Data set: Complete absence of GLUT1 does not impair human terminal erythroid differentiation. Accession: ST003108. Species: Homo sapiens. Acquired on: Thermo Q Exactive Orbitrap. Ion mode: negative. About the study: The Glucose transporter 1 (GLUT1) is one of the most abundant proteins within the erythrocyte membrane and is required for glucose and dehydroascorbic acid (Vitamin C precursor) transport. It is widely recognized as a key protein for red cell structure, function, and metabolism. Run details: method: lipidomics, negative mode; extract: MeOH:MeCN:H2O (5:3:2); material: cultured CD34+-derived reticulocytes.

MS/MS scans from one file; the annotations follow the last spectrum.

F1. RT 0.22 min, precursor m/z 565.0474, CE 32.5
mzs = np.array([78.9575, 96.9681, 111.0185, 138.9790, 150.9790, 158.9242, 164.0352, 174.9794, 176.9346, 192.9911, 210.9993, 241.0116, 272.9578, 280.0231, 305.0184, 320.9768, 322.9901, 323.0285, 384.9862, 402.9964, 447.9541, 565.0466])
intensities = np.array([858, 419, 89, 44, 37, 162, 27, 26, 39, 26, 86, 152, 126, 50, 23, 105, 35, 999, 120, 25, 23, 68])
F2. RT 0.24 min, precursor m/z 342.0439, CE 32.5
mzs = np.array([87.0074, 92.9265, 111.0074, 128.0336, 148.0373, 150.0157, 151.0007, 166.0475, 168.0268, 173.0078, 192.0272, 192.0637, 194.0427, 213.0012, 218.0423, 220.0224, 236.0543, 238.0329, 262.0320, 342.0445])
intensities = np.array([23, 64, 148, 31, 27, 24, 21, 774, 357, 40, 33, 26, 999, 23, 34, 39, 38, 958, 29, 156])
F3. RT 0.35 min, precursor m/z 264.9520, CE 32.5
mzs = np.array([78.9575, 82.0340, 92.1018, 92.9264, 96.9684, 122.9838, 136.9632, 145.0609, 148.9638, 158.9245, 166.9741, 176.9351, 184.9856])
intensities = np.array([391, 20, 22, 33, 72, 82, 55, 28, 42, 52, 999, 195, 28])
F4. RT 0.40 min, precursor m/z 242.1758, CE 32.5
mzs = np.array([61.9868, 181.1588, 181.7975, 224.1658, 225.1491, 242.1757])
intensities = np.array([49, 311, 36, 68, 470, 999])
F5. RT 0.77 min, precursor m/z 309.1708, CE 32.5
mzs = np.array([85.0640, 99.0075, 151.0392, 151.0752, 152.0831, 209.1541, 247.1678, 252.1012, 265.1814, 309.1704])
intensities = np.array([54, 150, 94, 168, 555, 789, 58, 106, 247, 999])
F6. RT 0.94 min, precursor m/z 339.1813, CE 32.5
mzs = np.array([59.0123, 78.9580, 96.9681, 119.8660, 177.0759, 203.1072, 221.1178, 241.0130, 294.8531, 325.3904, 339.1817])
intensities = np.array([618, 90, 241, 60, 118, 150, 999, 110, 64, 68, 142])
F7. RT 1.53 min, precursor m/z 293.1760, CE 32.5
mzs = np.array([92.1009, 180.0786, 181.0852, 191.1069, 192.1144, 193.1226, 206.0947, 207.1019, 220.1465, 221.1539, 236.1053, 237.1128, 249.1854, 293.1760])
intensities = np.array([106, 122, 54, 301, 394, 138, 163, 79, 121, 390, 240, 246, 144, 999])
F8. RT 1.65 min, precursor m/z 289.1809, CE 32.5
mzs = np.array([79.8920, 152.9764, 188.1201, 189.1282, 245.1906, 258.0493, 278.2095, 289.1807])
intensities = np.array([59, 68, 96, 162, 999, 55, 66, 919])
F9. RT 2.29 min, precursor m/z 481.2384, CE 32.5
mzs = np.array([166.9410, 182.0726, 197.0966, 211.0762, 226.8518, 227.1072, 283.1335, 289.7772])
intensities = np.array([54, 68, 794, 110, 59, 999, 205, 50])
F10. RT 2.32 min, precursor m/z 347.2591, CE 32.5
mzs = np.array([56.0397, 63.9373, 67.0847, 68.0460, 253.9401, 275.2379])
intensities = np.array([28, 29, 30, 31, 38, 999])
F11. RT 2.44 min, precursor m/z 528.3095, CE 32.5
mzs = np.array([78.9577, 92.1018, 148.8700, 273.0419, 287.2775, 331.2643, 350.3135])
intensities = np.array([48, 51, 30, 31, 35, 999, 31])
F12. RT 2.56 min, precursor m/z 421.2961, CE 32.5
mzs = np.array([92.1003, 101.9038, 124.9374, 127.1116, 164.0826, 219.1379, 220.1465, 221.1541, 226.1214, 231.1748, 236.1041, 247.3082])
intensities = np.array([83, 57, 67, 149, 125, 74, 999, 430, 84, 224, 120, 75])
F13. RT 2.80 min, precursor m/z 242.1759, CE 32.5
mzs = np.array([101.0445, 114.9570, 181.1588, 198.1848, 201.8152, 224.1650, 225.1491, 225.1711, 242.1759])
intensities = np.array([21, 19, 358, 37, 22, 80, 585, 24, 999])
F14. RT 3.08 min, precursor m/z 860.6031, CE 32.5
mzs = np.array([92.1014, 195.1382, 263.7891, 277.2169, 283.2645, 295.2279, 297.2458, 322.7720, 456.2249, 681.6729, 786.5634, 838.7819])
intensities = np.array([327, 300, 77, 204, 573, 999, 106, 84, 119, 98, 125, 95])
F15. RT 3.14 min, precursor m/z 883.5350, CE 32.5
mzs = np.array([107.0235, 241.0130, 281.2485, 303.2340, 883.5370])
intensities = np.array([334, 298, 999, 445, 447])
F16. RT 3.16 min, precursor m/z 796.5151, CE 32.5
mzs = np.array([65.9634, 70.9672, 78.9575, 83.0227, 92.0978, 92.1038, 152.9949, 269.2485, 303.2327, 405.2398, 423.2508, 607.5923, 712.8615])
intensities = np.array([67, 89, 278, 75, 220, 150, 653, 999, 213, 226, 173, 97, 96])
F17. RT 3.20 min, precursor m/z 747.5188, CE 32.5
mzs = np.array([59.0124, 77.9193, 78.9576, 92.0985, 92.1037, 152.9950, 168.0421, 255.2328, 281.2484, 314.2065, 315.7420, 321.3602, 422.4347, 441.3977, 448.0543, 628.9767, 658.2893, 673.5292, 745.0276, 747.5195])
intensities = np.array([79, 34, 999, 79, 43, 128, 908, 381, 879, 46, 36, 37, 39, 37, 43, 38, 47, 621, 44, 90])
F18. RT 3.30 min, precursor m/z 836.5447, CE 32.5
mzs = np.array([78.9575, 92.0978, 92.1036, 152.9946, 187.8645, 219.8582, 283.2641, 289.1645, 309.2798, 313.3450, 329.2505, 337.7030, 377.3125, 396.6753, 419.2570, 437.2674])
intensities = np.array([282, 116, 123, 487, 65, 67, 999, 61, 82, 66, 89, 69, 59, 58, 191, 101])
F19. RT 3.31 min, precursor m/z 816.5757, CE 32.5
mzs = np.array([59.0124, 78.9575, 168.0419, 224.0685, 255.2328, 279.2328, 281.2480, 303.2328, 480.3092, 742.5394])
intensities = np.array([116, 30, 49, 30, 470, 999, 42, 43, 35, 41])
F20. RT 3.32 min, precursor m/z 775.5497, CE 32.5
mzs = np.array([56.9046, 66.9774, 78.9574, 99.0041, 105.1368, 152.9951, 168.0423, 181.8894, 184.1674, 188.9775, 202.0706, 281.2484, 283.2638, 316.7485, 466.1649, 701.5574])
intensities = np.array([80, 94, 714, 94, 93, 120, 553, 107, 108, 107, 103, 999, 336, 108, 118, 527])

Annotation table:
F1 (565.0474): Putatively Uridine diphosphate glucose (C15H24N2O17P2, [M-H]-): O=c1ccn(C2OC(COP(=O)(O)OP(=O)(O)OC3OC(CO)C(O)C(O)C3O)C(O)C2O)c(=O)[nH]1 Isomers are not excluded. Class: Pyrimidine nucleotides.
F2 (342.0439): C11H13NNaO10-; most likely C11H15NO10 as [M+Na-2H]-. No structure assigned. Class: Carboxylic acids and derivatives. Another ion of the same compound would help confirm this.
F3 (264.9520): Level 2: 2,3-bisphospho-D-glycerate | C3H8O10P2 | [M-H]- | O=C(O)C(COP(=O)(O)O)OP(=O)(O)O. Belongs to Organic oxygen compounds / Organooxygen compounds.
F4 (242.1758): Composition C13H24NO3-; not identified further. Class: Fatty Acyls.
F5 (309.1708): C17H25O5-; most likely C17H26O5 as [M-H]-. No structure assigned. Confidence 0.95.
F6 (339.1813): Composition C18H27O6-; not identified further. Another ion of the same compound would help confirm this.
F7 (293.1760): Assigned ions: 237.1128 C13H17O4-, 221.1539 C14H21O2-, 191.1069 C12H15O2-. Composition C17H25O4-; not identified further. Confidence 1.00.
F8 (289.1809): Fragment formulas: 245.1906 C17H25O-, 189.1282 C13H17O-. C18H25O3-; most likely C18H26O3 as [M-H]-. No structure assigned. Confidence 0.96.
Structure candidates for C18H26O3 [M-H]-, most likely first: 5% CC(C)(C)CC1=CC(=CC(=O)O)C=C(CC(C)(C)C)C1=O; 4% 4-(3,5-ditert-butyl-4-hydroxyphenyl)but-3-enoic acid, CC(C)(C)c1cc(C=CCC(=O)O)cc(C(C)(C)C)c1O; 3% CCC(C(=O)O)=C1C=C(C(C)(C)C)C(=O)C(C(C)(C)C)=C1; 88% something else
F9 (481.2384): Assigned ions: 283.1335 C18H19O3-, 227.1072 C15H15O2-, 211.0762 C14H11O2-, 197.0966 C14H13O-. Ion C32H33O4-; neutral C32H34O4, RDBE 16; structure open.
F10 (347.2591): Composition C22H35O3-; not identified further. Confidence 0.98.
F11 (528.3095): C27H47NO7P-; most likely C27H48NO7P as [M-H]-. No structure assigned. Class: Glycerophospholipids. Confidence 0.98.
F12 (421.2961): Composition C25H41O5-; not identified further. Confidence 0.99.
F13 (242.1759): C13H24NO3-; most likely C13H25NO3 as [M-H]-. No structure assigned. Class: Fatty Acyls.
Structure candidates for C13H25NO3 [M-H]-, most likely first: 17% 13-amino-13-oxotridecanoic acid, NC(=O)CCCCCCCCCCCC(=O)O (in silico); 83% something else
F14 (860.6031): [M+CH3COO]- of PC 36:2;O, C44H84NO9P.
F15 (883.5350): C47H80O13P-; most likely C47H81O13P as [M-H]-. No structure assigned. Class: Glycerophospholipids. Confidence 1.00.
F16 (796.5151): C43H75NO10P-; most likely C43H76NO10P as [M-H]-. No structure assigned. Class: Glycerophospholipids.
F17 (747.5188): Assigned ions: 281.2484 C18H33O2-, 255.2328 C16H31O2-, 152.9950 C3H6O5P-. Head-group and chain ions give phosphatidylglycerol (or its isomer BMP): PG 16:0_18:1, C40H77O10P, [M-H]-.
F18 (836.5447): Peaks explained: 419.2570 C28H35O3-, 283.2641 C18H35O2-, 152.9946 C3H6O5P-. [M-H]- of PS 40:5, C46H80NO10P. Confidence 0.95.
F19 (816.5757): Fragment formulas: 279.2328 C18H31O2-, 255.2328 C16H31O2-, 168.0419 C4H11NO4P-. phosphatidylcholine; PC 16:0_18:2; C42H80NO8P; [M+CH3COO]-. Double-bond positions are not determined.
F20 (775.5497): Assigned ions: 283.2638 C18H35O2-, 281.2484 C18H33O2-, 152.9951 C3H6O5P-. Head-group and chain ions give phosphatidylglycerol (or its isomer BMP): PG 18:0_18:1, C42H81O10P, [M-H]-.
